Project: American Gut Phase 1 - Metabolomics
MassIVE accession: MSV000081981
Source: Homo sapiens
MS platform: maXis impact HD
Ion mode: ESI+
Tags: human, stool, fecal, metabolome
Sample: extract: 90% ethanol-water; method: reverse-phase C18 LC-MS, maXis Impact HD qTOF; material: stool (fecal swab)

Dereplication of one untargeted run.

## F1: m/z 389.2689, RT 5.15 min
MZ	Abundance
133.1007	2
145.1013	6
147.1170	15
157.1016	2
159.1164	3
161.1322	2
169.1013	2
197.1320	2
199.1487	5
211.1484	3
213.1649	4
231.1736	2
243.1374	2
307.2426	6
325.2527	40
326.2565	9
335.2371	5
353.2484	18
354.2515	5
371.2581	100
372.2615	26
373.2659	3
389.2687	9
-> Ion formula C24H37O4+; adduct and structure open.
Annotated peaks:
  145.1013 C11H13+
  147.1170 C11H15+
  199.1487 C15H19+
  307.2426 C23H31+
  325.2527 C23H33O+
  335.2371 C24H31O+
  353.2484 C24H33O2+
  371.2581 C24H35O3+
  389.2687 C24H37O4+ (precursor)

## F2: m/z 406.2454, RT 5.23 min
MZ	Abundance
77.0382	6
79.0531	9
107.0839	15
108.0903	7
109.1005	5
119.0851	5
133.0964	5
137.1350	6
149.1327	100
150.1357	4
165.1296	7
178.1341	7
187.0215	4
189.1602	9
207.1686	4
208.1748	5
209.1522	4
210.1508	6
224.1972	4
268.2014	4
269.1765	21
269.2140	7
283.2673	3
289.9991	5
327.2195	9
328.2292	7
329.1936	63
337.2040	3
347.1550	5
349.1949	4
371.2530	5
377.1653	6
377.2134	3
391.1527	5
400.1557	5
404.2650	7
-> Ion formula C19H36NO8+; adduct and structure open.
Annotated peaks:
  77.0382 C6H5+
  79.0531 C6H7+
  109.1005 C8H13+
  119.0851 C9H11+
  149.1327 C11H17+
  209.1522 C13H21O2+
  269.1765 C18H23NO+•
  329.1936 C17H29O6+

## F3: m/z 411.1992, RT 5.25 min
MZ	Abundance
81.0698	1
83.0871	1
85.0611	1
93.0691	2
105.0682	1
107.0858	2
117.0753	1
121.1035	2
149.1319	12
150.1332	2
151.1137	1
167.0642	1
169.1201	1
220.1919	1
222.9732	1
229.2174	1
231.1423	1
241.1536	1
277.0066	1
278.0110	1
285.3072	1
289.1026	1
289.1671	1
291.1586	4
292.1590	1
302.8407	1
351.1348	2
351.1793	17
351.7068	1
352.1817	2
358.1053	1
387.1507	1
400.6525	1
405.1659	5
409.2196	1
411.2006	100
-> Ion C19H32NaO8+, likely [M+Na]+ of C19H32O8; structure open.
Annotated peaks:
  81.0698 C6H9+
  93.0691 C7H9+
  107.0858 C8H11+
  149.1319 C11H17+
  169.1201 C8H18NaO2+
  291.1586 C17H23O4+
  411.2006 C19H32NaO8+ (precursor)

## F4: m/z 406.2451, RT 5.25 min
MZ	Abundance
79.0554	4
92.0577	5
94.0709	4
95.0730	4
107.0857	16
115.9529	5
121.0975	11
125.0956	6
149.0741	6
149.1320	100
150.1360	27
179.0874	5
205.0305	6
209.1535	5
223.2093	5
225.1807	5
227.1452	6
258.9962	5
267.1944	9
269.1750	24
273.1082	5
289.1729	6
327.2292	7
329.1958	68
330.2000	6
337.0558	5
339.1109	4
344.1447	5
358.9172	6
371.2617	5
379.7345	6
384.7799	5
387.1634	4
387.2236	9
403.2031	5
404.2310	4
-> Ion C19H36NO8+, likely [M+NH4]+ of C19H32O8; structure open.
Annotated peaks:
  107.0857 C8H11+
  125.0956 C8H13O+
  149.1320 C11H17+
  209.1535 C13H21O2+
  267.1944 C16H27O3+
  269.1750 C15H25O4+
  329.1958 C17H29O6+

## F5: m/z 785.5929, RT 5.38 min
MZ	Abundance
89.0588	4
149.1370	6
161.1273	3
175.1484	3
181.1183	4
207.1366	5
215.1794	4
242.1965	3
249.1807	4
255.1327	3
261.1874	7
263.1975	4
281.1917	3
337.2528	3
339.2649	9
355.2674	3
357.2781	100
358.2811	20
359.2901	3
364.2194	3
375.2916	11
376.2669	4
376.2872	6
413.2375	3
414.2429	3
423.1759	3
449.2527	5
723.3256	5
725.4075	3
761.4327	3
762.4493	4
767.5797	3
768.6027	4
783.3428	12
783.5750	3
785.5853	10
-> Ion formula C48H81O8+; adduct and structure open.
Annotated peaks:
  207.1366 C13H19O2+
  357.2781 C24H37O2+
  449.2527 C25H37O7+
  785.5853 C48H81O8+ (precursor)

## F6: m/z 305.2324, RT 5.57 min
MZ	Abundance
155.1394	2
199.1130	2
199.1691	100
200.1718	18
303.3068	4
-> Ion C16H33O5+, likely [M+H]+ of C16H32O5; structure open.
Structure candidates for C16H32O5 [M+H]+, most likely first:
  2-[2-(2-hydroxyethoxy)ethoxy]ethyl decanoate, CCCCCCCCCC(=O)OCCOCCOCCO: 0.48
  other: 0.52
Annotated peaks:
  199.1691 C12H23O2+

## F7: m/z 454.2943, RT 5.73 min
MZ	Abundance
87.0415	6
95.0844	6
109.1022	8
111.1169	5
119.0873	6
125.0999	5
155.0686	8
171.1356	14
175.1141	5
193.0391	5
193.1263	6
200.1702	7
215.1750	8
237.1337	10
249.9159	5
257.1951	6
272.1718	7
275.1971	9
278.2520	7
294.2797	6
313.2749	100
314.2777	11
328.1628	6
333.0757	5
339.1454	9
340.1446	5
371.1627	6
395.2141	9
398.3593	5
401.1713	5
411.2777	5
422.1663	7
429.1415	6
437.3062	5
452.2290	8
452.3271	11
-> [M+H]+ of LPE 16:0, C21H44NO7P (rule-based lipid annotation).
Annotated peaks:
  95.0844 C7H11+
  111.1169 C8H15+
  294.2797 C19H36NO+
  313.2749 C19H37O3+

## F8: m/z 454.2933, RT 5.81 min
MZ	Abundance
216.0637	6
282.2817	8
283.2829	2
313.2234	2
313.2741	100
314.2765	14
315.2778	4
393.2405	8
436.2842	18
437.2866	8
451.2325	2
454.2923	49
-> Level 3: LPE 16:0 | C21H44NO7P | [M+H]+. The spectrum gives chain length, not branching or attachment site.
Annotated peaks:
  216.0637 C5H15NO6P+
  313.2741 C19H37O3+
  393.2405 C19H38O6P+
  454.2923 C21H45NO7P+ (precursor)

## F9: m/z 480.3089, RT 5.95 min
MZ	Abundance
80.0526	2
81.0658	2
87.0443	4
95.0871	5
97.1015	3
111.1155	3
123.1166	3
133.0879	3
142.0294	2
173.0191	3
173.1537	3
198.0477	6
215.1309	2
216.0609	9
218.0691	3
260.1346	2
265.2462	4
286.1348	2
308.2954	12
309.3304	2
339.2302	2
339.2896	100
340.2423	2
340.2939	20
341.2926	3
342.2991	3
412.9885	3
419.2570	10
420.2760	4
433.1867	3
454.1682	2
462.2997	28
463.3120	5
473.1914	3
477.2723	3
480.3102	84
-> Lipid: LPE 18:1 (C23H46NO7P, [M+H]+).
Annotated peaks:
  308.2954 C20H38NO+
  339.2896 C21H39O3+
  419.2570 C21H40O6P+
  462.2997 C23H45NO6P+
  480.3102 C23H47NO7P+ (precursor)

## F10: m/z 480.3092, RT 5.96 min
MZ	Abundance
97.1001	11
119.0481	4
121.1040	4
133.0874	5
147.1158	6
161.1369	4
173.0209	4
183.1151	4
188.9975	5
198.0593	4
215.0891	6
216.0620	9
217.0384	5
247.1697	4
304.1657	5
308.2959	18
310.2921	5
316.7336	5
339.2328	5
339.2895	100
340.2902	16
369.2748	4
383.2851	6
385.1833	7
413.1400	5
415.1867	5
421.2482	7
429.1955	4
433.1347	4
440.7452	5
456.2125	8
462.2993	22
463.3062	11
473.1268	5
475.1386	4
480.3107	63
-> Lipid: LPE 18:1 (C23H46NO7P, [M+H]+).
Annotated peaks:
  97.1001 C7H13+
  119.0481 C8H7O+
  147.1158 C11H15+
  173.0209 C3H10O6P+
  183.1151 C7H20O3P+
  216.0620 C5H15NO6P+
  247.1697 C16H23O2+
  304.1657 C14H27NO4P+
  308.2959 C20H38NO+
  339.2895 C21H39O3+
  369.2748 C18H42O5P+
  462.2993 C23H45NO6P+
  480.3107 C23H47NO7P+ (precursor)

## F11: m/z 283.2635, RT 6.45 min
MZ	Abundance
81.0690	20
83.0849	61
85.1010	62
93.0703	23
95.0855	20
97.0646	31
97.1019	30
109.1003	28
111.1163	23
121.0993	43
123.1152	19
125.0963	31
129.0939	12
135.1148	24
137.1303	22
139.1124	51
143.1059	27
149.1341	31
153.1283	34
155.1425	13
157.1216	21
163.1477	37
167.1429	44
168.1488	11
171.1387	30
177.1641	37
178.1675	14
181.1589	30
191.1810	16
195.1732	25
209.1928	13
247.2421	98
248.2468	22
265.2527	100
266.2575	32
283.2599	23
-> Ion formula C18H35O2+; adduct and structure open.
Annotated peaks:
  81.0690 C6H9+
  83.0849 C6H11+
  85.1010 C6H13+
  93.0703 C7H9+
  95.0855 C7H11+
  97.0646 C6H9O+
  97.1019 C7H13+
  109.1003 C8H13+
  111.1163 C8H15+
  125.0963 C8H13O+
  139.1124 C9H15O+
  143.1059 C8H15O2+
  155.1425 C10H19O+
  157.1216 C9H17O2+
  167.1429 C11H19O+
  171.1387 C10H19O2+
  181.1589 C12H21O+
  195.1732 C13H23O+
  247.2421 C18H31+
  265.2527 C18H33O+
  283.2599 C18H35O2+ (precursor)

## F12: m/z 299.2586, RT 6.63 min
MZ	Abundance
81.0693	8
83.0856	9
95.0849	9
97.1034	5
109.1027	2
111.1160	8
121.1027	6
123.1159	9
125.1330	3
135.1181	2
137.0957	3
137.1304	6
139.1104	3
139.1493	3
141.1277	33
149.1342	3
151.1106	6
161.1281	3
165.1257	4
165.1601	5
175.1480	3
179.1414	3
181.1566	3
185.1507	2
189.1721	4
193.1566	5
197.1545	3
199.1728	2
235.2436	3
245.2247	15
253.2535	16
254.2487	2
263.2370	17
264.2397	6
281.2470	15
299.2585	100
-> Ion formula C18H35O3+; adduct and structure open.
Annotated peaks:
  81.0693 C6H9+
  83.0856 C6H11+
  95.0849 C7H11+
  111.1160 C8H15+
  123.1159 C9H15+
  125.1330 C9H17+
  137.0957 C9H13O+
  141.1277 C9H17O+
  151.1106 C10H15O+
  245.2247 C18H29+
  253.2535 C17H33O+
  263.2370 C18H31O+
  281.2470 C18H33O2+
  299.2585 C18H35O3+ (precursor)

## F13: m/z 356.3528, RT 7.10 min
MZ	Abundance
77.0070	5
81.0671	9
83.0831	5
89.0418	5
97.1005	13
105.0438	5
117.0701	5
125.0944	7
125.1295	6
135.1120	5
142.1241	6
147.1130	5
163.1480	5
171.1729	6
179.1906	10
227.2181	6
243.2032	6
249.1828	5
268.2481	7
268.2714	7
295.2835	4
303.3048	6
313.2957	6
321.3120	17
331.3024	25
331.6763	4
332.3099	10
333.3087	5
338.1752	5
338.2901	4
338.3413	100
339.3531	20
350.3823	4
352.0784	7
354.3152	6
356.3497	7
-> Ion formula C22H46NO2+; adduct and structure open.
Annotated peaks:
  97.1005 C7H13+
  163.1480 C12H19+
  303.3048 C22H39+
  338.3413 C22H44NO+
  356.3497 C22H46NO2+ (precursor)

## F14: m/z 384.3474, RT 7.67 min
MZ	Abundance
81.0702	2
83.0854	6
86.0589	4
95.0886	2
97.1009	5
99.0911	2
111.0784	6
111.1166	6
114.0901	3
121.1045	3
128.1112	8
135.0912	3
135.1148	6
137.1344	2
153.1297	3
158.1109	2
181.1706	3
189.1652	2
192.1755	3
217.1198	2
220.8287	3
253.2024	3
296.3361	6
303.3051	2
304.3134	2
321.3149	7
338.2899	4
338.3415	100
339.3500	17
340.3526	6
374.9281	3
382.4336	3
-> Ion C23H46NO3+, likely [M+H]+ of C23H45NO3; structure open.
Structure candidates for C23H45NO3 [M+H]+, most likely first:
  2-amino-8-oxotricosanoic acid, CCCCCCCCCCCCCCCC(=O)CCCCCC(N)C(=O)O: 0.13
  23-amino-23-oxotricosanoic acid, NC(=O)CCCCCCCCCCCCCCCCCCCCCC(=O)O: 0.06
  other: 0.81
Annotated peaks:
  83.0854 C6H11+
  97.1009 C7H13+
  111.1166 C8H15+
  321.3149 C22H41O+
  338.3415 C22H44NO+

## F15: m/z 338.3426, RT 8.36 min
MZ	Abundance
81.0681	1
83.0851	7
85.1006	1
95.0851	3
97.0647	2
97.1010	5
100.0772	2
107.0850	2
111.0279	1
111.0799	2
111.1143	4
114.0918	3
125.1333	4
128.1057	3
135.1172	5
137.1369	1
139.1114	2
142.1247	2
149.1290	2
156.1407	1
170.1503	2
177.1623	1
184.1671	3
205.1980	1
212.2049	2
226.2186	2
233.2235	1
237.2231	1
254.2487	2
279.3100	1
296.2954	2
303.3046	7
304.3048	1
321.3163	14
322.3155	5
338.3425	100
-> Ion C22H44NO+, likely [M+H]+ of C22H43NO; structure open.
Annotated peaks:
  83.0851 C6H11+
  85.1006 C6H13+
  95.0851 C7H11+
  97.0647 C6H9O+
  97.1010 C7H13+
  107.0850 C8H11+
  111.0799 C7H11O+
  114.0918 C6H12NO+
  135.1172 C10H15+
  139.1114 C9H15O+
  254.2487 C16H32NO+
  296.2954 C19H38NO+
  303.3046 C22H39+
  321.3163 C22H41O+
  338.3425 C22H44NO+ (precursor)

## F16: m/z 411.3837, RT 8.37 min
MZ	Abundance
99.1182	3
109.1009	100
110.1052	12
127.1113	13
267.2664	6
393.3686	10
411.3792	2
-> Ion formula C26H51O3+; adduct and structure open.
Annotated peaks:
  109.1009 C8H13+
  127.1113 C8H15O+
  267.2664 C18H35O+
  411.3792 C26H51O3+ (precursor)

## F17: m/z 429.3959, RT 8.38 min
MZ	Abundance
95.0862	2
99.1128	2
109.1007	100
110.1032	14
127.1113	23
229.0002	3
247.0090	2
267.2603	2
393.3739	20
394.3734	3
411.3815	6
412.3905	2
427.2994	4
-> Ion C26H53O4+, likely [M+H]+ of C26H52O4; structure open.
Annotated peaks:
  109.1007 C8H13+
  127.1113 C8H15O+
  393.3739 C26H49O2+
  411.3815 C26H51O3+
